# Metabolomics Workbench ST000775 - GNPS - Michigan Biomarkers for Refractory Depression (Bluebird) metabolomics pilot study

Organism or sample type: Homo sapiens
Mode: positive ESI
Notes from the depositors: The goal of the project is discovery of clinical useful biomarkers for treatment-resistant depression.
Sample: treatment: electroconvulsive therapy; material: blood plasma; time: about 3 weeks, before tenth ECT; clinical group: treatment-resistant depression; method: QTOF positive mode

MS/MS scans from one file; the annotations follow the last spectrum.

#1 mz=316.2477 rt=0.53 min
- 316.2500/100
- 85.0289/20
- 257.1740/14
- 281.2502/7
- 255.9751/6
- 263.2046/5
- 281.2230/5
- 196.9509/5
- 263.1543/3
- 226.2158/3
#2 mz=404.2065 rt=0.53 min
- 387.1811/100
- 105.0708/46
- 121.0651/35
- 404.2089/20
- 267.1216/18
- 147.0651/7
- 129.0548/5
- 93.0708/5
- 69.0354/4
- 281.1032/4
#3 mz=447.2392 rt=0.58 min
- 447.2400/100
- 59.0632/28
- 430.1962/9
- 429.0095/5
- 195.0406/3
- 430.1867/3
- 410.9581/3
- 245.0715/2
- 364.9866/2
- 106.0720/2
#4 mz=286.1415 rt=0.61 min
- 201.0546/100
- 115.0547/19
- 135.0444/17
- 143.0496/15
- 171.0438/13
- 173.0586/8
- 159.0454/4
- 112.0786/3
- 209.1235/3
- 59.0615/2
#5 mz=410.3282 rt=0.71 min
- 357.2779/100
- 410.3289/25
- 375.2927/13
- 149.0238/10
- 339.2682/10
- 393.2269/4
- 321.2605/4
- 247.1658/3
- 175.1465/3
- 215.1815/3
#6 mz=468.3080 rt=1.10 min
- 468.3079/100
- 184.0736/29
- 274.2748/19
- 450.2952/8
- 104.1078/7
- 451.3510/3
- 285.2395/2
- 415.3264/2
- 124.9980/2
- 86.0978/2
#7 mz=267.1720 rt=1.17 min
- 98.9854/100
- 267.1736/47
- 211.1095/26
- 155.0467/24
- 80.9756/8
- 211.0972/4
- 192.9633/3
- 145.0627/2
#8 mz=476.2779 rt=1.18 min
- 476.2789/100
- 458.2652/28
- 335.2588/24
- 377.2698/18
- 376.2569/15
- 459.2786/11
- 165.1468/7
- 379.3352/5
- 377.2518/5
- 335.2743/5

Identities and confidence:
1 (316.2477): Ion formula C17H34NO4+; adduct and structure open. Class: Fatty Acyls. (p = 0.98).
Assigned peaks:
85.0289: C4H5O2+
226.2158: C14H28NO+
257.1740: C14H25O4+
316.2500: C17H34NO4+ precursor
2 (404.2065): Ion C22H30NO6+, likely [M+NH4]+ of C22H26O6; structure open.
Assigned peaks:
93.0708: C7H9+
105.0708: C8H9+
121.0651: C8H9O+
129.0548: C6H9O3+
147.0651: C6H11O4+
267.1216: C14H19O5+
387.1811: C22H27O6+
404.2089: C22H30NO6+ precursor
Structure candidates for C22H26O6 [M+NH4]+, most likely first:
Cc1ccc(C2OC3COC(c4ccc(C)cc4)OC3C(C(O)CO)O2)cc1 0.47
Cc1cccc(C2OC3COC(c4cccc(C)c4)OC3C(C(O)CO)O2)c1 0.06
Cc1ccccc1C1OC2COC(c3ccccc3C)OC2C(C(O)CO)O1 0.05
Cc1ccc(C2OCC(C3OC(c4ccc(C)cc4)OC3C(O)CO)O2)cc1 0.04
not listed 0.38
3 (447.2392): Unassigned.
4 (286.1415): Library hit: Piperine; C17H19NO3; [M+H]+; O=C(C=CC=Cc1ccc2c(c1)OCO2)N1CCCCC1. Belongs to Alkaloids and derivatives.
Assigned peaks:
115.0547: C9H7+
135.0444: C8H7O2+
143.0496: C10H7O+
159.0454: C10H7O2+
171.0438: C11H7O2+
201.0546: C12H9O3+
5 (410.3282): ChenoDeoxyCholic acid, CC(CCC(=O)O)C1CCC2C3C(O)CC4CC(O)CCC4(C)C3CCC12C or a close isomer (C24H40O4, [M+NH4]+). Class: Steroids and steroid derivatives. (p = 0.95).
Assigned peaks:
149.0238: C8H5O3+
339.2682: C24H35O+
357.2779: C24H37O2+
375.2927: C24H39O3+
410.3289: C24H44NO4+ precursor
Structure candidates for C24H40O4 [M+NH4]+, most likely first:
Deoxycholic acid, CC(CCC(=O)O)C1CCC2C3CCC4CC(O)CCC4(C)C3CC(O)C12C 0.30
ChenoDeoxyCholic acid, CC(CCC(=O)O)C1CCC2C3C(O)CC4CC(O)CCC4(C)C3CCC12C 0.11
Hyodeoxycholic acid, CC(CCC(=O)O)C1CCC2C3CC(O)C4CC(O)CCC4(C)C3CCC12C 0.09
11beta,12beta-Dihydroxy-5beta-cholan-24-oic Acid, CC(CCC(=O)O)C1CCC2C3CCC4CCCCC4(C)C3C(O)C(O)C12C 0.05
CC(CCC(=O)O)C1CCC2C3CCC4CC(O)CCC4(C)C3C(O)CC12C 0.05
not listed 0.40
6 (468.3080): Fragments are those of a lysophosphatidylcholine. Mass fits LPC 14:0, C22H46NO7P, as [M+H]+.
Assigned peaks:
104.1078: C5H14NO+
184.0736: C5H15NO4P+
274.2748: C16H36NO2+
468.3079: C22H47NO7P+ precursor
7 (267.1720): [M+H]+ of C12H27O4P: Tributyl phosphate, CCCCOP(=O)(OCCCC)OCCCC. Class: Organic phosphoric acids and derivatives.
Assigned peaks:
98.9854: H4O4P+
155.0467: C4H12O4P+
211.1095: C8H20O4P+
267.1736: C12H28O4P+ precursor
Structure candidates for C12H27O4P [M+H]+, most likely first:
Tributyl phosphate, CCCCOP(=O)(OCCCC)OCCCC 0.92
not listed 0.08
8 (476.2779): lysophosphatidylethanolamine; LPE 18:3; C23H42NO7P; [M+H]+.
Assigned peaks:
335.2588: C21H35O3+
377.2698: C23H37O4+
458.2652: C23H41NO6P+
476.2789: C23H43NO7P+ precursor
